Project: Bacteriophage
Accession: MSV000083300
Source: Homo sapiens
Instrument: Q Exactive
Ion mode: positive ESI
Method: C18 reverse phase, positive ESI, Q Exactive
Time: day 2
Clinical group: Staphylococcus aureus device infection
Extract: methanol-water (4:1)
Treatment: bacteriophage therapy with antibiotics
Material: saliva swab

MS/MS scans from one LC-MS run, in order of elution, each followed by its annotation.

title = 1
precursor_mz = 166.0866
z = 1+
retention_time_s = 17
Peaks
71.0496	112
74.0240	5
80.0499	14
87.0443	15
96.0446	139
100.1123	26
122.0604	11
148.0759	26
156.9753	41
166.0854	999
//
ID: Ion formula C9H12NO2+; adduct and structure open. (p = 1.00).
Assigned peaks: 166.0854 precursor | 148.0759 C9H10NO+ | 122.0604 C7H8NO+ | 96.0446 C5H6NO+ | 87.0443 C4H7O2+ | 80.0499 C5H6N+ | 71.0496 C4H7O+

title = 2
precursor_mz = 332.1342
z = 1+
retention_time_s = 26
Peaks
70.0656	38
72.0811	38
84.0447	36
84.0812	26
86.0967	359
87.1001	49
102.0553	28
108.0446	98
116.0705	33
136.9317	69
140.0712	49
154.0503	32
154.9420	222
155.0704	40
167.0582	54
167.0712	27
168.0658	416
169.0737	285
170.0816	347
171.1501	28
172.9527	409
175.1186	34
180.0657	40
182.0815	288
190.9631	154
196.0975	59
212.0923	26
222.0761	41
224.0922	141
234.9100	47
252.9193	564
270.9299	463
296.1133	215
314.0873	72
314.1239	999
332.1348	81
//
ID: C14H22NO8+; most likely C14H21NO8 as [M+H]+. No structure assigned. (p = 0.99).
Assigned peaks: 332.1348 precursor | 314.1239 C14H20NO7+ | 296.1133 C14H18NO6+ | 224.0922 C11H14NO4+ | 222.0761 C11H12NO4+ | 196.0975 C10H14NO3+ | 182.0815 C9H12NO3+ | 180.0657 C9H10NO3+ | 170.0816 C8H12NO3+ | 169.0737 C8H11NO3+• | 168.0658 C8H10NO3+ | 140.0712 C7H10NO2+ | 108.0446 C6H6NO+ | 86.0967 C5H12N+

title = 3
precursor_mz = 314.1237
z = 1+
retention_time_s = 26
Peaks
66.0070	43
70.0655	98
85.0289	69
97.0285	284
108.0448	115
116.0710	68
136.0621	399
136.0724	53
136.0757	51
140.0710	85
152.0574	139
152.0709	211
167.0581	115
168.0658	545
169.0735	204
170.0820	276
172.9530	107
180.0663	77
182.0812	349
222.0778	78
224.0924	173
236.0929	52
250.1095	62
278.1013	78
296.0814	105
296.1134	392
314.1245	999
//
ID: Ion formula C14H20NO7+; adduct and structure open. Another ion of the same compound would help confirm this. (p = 0.97).
Assigned peaks: 314.1245 precursor | 296.1134 C14H18NO6+ | 236.0929 C12H14NO4+ | 224.0924 C11H14NO4+ | 182.0812 C9H12NO3+ | 180.0663 C9H10NO3+ | 170.0820 C8H12NO3+ | 169.0735 C8H11NO3+• | 168.0658 C8H10NO3+ | 167.0581 C8H9NO3+• | 152.0709 C8H10NO2+ | 140.0710 C7H10NO2+ | 136.0757 C8H10NO+ | 116.0710 C5H10NO2+ | 108.0448 C6H6NO+ | 97.0285 C5H5O2+ | 85.0289 C4H5O2+ | 70.0655 C4H8N+

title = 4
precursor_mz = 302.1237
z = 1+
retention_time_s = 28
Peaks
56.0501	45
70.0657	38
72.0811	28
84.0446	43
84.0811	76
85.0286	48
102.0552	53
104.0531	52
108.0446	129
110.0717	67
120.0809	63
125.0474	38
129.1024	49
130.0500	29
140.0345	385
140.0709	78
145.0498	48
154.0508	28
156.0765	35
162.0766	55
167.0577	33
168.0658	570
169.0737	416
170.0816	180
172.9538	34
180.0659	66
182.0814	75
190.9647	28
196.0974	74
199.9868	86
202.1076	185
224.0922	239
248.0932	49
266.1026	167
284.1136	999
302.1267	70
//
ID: C13H20NO7+; most likely C13H19NO7 as [M+H]+. No structure assigned. (p = 0.90).
Assigned peaks: 302.1267 precursor | 284.1136 C13H18NO6+ | 266.1026 C13H16NO5+ | 224.0922 C11H14NO4+ | 202.1076 C9H16NO4+ | 196.0974 C10H14NO3+ | 182.0814 C9H12NO3+ | 180.0659 C9H10NO3+ | 170.0816 C8H12NO3+ | 169.0737 C8H11NO3+• | 168.0658 C8H10NO3+ | 162.0766 C6H12NO4+ | 145.0498 C6H9O4+ | 140.0709 C7H10NO2+ | 140.0345 C6H6NO3+ | 120.0809 C8H10N+ | 108.0446 C6H6NO+ | 102.0552 C4H8NO2+ | 85.0286 C4H5O2+ | 84.0811 C5H10N+ | 84.0446 C4H6NO+ | 56.0501 C3H6N+

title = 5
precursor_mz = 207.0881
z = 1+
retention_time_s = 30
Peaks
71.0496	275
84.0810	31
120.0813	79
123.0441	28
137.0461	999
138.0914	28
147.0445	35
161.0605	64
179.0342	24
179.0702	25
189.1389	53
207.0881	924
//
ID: C9H11N4O2+; most likely C9H10N4O2 as [M+H]+. No structure assigned. (p = 0.91).
Assigned peaks: 207.0881 precursor | 137.0461 C5H5N4O+ | 120.0813 C8H10N+ | 71.0496 C4H7O+
Structure candidates for C9H10N4O2 [M+H]+, most likely first: 13% CC(=O)CCn1cnc2c(=O)[nH]cnc21 (in silico) | 7% CC(=O)CCn1cnc2nc[nH]c(=O)c21 (in silico) | 4% 9-(oxolan-2-yl)-1H-purin-6-one, O=c1[nH]cnc2c1ncn2C1CCCO1 | 76% other

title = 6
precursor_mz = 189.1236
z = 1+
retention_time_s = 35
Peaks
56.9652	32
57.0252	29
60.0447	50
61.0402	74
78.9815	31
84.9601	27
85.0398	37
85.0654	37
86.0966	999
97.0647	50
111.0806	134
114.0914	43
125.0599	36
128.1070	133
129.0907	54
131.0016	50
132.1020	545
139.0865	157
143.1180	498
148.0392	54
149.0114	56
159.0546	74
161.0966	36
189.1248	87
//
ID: C8H17N2O3+; most likely C8H16N2O3 as [M+H]+. No structure assigned. (p = 0.92).
Assigned peaks: 189.1248 precursor | 143.1180 C7H15N2O+ | 139.0865 C7H11N2O+ | 132.1020 C6H14NO2+ | 129.0907 C7H13O2+ | 128.1070 C7H14NO+ | 114.0914 C6H12NO+ | 111.0806 C7H11O+ | 97.0647 C6H9O+ | 86.0966 C5H12N+ | 60.0447 C2H6NO+
Structure candidates for C8H16N2O3 [M+H]+, most likely first: 15% Gly-Ile, CCC(C)C(NC(=O)CN)C(=O)O | 12% Gly-Leu, CC(C)CC(NC(=O)CN)C(=O)O | 73% other

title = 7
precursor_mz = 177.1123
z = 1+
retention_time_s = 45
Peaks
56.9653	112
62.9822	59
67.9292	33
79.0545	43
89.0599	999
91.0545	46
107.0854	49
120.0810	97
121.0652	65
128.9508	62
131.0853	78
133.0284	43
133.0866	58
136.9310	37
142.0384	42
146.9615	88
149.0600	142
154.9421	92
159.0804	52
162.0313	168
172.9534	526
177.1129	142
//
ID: Ion formula C8H17O4+; adduct and structure open. (p = 0.99).
Assigned peaks: 177.1129 precursor | 133.0866 C6H13O3+ | 91.0545 C7H7+ | 89.0599 C4H9O2+ | 79.0545 C6H7+

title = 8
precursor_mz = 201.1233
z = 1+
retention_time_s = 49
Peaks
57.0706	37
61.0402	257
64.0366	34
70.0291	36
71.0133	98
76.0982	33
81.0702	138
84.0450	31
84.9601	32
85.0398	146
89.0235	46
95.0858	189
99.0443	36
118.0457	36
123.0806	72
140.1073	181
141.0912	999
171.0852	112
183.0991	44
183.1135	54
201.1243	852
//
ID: Ion formula C9H17N2O3+; adduct and structure open. (p = 0.99).
Assigned peaks: 201.1243 precursor | 183.1135 C9H15N2O2+ | 141.0912 C8H13O2+ | 140.1073 C8H14NO+ | 123.0806 C8H11O+ | 95.0858 C7H11+ | 89.0235 C3H5O3+ | 85.0398 C3H5N2O+ | 81.0702 C6H9+ | 71.0133 C3H3O2+

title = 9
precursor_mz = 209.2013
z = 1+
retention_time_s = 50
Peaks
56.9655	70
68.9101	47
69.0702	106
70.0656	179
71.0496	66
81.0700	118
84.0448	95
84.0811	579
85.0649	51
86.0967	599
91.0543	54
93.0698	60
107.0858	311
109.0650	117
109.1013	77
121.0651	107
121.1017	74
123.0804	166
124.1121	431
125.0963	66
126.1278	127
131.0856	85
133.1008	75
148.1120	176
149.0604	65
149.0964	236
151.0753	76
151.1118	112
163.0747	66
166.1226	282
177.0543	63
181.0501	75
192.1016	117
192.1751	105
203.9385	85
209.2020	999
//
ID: Ion formula C13H25N2+; adduct and structure open. (p = 0.97).
Assigned peaks: 209.2020 precursor | 192.1751 C13H22N+ | 126.1278 C8H16N+ | 124.1121 C8H14N+ | 121.1017 C9H13+ | 109.1013 C8H13+ | 107.0858 C8H11+ | 93.0698 C7H9+ | 91.0543 C7H7+ | 86.0967 C5H12N+ | 84.0811 C5H10N+ | 81.0700 C6H9+ | 70.0656 C4H8N+ | 69.0702 C5H9+

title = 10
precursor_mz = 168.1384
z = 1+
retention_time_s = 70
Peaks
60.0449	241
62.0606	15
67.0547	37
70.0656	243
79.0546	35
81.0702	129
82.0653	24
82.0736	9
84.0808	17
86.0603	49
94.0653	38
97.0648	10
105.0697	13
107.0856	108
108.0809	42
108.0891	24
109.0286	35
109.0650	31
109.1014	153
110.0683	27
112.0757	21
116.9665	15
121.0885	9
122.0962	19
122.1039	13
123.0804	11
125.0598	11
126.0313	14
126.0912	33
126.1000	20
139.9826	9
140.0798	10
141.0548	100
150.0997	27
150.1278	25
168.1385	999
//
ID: Ion formula C10H18NO+; adduct and structure open. (p = 0.98).
Assigned peaks: 168.1385 precursor | 150.1278 C10H16N+ | 126.0912 C7H12NO+ | 123.0804 C8H11O+ | 122.0962 C8H12N+ | 112.0757 C6H10NO+ | 109.1014 C8H13+ | 109.0650 C7H9O+ | 108.0809 C7H10N+ | 107.0856 C8H11+ | 105.0697 C8H9+ | 97.0648 C6H9O+ | 94.0653 C6H8N+ | 86.0603 C4H8NO+ | 84.0808 C5H10N+ | 82.0653 C5H8N+ | 81.0702 C6H9+ | 79.0546 C6H7+ | 70.0656 C4H8N+ | 67.0547 C5H7+ | 62.0606 C2H8NO+ | 60.0449 C2H6NO+

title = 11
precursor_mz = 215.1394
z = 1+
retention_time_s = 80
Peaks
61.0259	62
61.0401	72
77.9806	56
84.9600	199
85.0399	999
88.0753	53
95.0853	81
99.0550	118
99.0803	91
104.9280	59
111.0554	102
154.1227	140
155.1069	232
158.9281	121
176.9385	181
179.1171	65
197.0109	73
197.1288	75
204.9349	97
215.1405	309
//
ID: C10H19N2O3+; most likely C10H18N2O3 as [M+H]+. No structure assigned. (p = 0.94).
Assigned peaks: 215.1405 precursor | 197.1288 C10H17N2O2+ | 155.1069 C9H15O2+ | 154.1227 C9H16NO+ | 111.0554 C5H7N2O+ | 99.0803 C6H11O+ | 99.0550 C4H7N2O+ | 95.0853 C7H11+ | 88.0753 C4H10NO+ | 85.0399 C3H5N2O+
Structure candidates for C10H18N2O3 [M+H]+, most likely first: 38% Dethiobiotin, CC1NC(=O)NC1CCCCCC(=O)O | 62% other

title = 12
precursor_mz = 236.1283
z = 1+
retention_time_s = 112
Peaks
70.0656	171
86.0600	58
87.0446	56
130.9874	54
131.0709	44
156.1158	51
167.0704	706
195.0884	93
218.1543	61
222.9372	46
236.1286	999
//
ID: Ion formula C13H18NO3+; adduct and structure open. (p = 0.99).
Assigned peaks: 236.1286 precursor | 195.0884 C10H13NO3+• | 167.0704 C9H11O3+ | 131.0709 C6H11O3+ | 87.0446 C4H7O2+ | 86.0600 C4H8NO+ | 70.0656 C4H8N+

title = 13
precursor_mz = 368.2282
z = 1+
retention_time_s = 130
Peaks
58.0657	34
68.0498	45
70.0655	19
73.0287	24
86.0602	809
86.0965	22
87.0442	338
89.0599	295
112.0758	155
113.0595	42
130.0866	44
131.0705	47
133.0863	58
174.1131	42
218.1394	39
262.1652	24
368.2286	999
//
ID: Best ion formula, uncertain: C16H34NO8+. (p = 0.64).
Assigned peaks: 368.2286 precursor | 218.1394 C10H20NO4+ | 174.1131 C8H16NO3+ | 133.0863 C6H13O3+ | 131.0705 C6H11O3+ | 130.0866 C6H12NO2+ | 113.0595 C6H9O2+ | 112.0758 C6H10NO+ | 89.0599 C4H9O2+ | 87.0442 C4H7O2+ | 86.0602 C4H8NO+ | 68.0498 C4H6N+ | 58.0657 C3H8N+

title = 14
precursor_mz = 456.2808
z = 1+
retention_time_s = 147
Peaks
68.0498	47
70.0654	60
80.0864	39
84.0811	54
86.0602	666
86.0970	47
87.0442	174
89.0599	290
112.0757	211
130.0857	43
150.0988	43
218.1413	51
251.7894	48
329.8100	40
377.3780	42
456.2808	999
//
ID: Ion formula C20H42NO10+; adduct and structure open. Another ion of the same compound would help confirm this. (p = 0.92).
Assigned peaks: 456.2808 precursor | 130.0857 C6H12NO2+ | 112.0757 C6H10NO+ | 89.0599 C4H9O2+ | 87.0442 C4H7O2+ | 86.0970 C5H12N+ | 86.0602 C4H8NO+ | 84.0811 C5H10N+ | 70.0654 C4H8N+ | 68.0498 C4H6N+

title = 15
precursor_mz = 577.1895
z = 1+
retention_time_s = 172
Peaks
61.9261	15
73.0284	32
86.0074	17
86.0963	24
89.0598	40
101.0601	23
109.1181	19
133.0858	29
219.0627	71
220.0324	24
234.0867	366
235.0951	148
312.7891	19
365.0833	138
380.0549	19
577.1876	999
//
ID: C26H34NaO13+; most likely C26H34O13 as [M+Na]+. No structure assigned. Class: Tannins. (p = 0.95).
Assigned peaks: 577.1876 precursor | 235.0951 C11H16NaO4+ | 234.0867 C11H15NaO4+• | 219.0627 C10H12NaO4+ | 133.0858 C6H13O3+ | 101.0601 C5H9O2+ | 89.0598 C4H9O2+ | 73.0284 C3H5O2+
Structure candidates for C26H34O13 [M+Na]+, most likely first: 20% COc1cc(C(=O)OCC2OC(Oc3c(OC)cc(CCCO)cc3OC)C(O)C(O)C2O)cc(OC)c1O (in silico) | 80% other

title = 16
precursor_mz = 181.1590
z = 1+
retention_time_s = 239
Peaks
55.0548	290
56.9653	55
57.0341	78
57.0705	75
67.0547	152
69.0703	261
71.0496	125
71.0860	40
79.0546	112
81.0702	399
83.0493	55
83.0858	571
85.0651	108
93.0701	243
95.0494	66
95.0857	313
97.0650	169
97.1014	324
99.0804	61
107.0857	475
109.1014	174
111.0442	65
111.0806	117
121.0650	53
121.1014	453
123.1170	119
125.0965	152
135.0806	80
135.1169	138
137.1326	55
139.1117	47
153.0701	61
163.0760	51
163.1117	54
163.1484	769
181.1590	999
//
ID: Ion formula C12H21O+; adduct and structure open. (p = 1.00).
Assigned peaks: 181.1590 precursor | 163.1484 C12H19+ | 139.1117 C9H15O+ | 137.1326 C10H17+ | 135.1169 C10H15+ | 125.0965 C8H13O+ | 123.1170 C9H15+ | 121.1014 C9H13+ | 111.0806 C7H11O+ | 109.1014 C8H13+ | 107.0857 C8H11+ | 99.0804 C6H11O+ | 97.1014 C7H13+ | 97.0650 C6H9O+ | 95.0857 C7H11+ | 95.0494 C6H7O+ | 93.0701 C7H9+ | 85.0651 C5H9O+ | 83.0858 C6H11+ | 83.0493 C5H7O+ | 81.0702 C6H9+ | 79.0546 C6H7+ | 71.0860 C5H11+ | 71.0496 C4H7O+ | 69.0703 C5H9+ | 67.0547 C5H7+ | 57.0705 C4H9+ | 57.0341 C3H5O+ | 55.0548 C4H7+

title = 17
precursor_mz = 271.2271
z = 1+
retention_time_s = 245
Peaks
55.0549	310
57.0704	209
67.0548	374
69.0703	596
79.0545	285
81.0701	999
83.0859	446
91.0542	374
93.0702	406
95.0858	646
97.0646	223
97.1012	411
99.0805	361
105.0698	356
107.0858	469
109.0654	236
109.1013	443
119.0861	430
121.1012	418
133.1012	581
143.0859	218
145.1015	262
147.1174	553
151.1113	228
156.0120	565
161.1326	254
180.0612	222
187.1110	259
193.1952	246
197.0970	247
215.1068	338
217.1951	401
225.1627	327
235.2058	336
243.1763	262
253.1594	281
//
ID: C16H31O3+; most likely C16H30O3 as [M+H]+. No structure assigned. (p = 0.82).
Assigned peaks: 235.2058 C16H27O+ | 217.1951 C16H25+ | 193.1952 C14H25+ | 147.1174 C11H15+ | 145.1015 C11H13+ | 133.1012 C10H13+ | 121.1012 C9H13+ | 119.0861 C9H11+ | 109.1013 C8H13+ | 109.0654 C7H9O+ | 107.0858 C8H11+ | 105.0698 C8H9+ | 99.0805 C6H11O+ | 97.1012 C7H13+ | 97.0646 C6H9O+ | 95.0858 C7H11+ | 93.0702 C7H9+ | 91.0542 C7H7+ | 83.0859 C6H11+ | 81.0701 C6H9+ | 79.0545 C6H7+ | 69.0703 C5H9+ | 67.0548 C5H7+ | 57.0704 C4H9+ | 55.0549 C4H7+

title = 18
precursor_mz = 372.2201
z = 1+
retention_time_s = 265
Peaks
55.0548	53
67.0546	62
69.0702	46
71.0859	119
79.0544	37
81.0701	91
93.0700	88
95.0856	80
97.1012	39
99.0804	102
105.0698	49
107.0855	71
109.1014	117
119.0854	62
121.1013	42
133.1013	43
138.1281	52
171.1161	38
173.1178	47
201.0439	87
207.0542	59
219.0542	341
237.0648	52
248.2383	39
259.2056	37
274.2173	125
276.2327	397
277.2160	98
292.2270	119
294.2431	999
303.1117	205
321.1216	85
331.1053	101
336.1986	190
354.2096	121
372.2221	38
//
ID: Ion formula C19H34NO4S+; adduct and structure open. (p = 0.94).
Assigned peaks: 372.2221 precursor | 354.2096 C19H32NO3S+ | 336.1986 C19H30NO2S+ | 294.2431 C18H32NO2+ | 292.2270 C18H30NO2+ | 277.2160 C18H29O2+ | 276.2327 C18H30NO+ | 274.2173 C18H28NO+ | 173.1178 C9H17O3+ | 138.1281 C9H16N+ | 133.1013 C10H13+ | 121.1013 C9H13+ | 119.0854 C9H11+ | 109.1014 C8H13+ | 107.0855 C8H11+ | 105.0698 C8H9+ | 99.0804 C6H11O+ | 95.0856 C7H11+ | 93.0700 C7H9+ | 81.0701 C6H9+ | 71.0859 C5H11+ | 69.0702 C5H9+ | 67.0546 C5H7+ | 55.0548 C4H7+
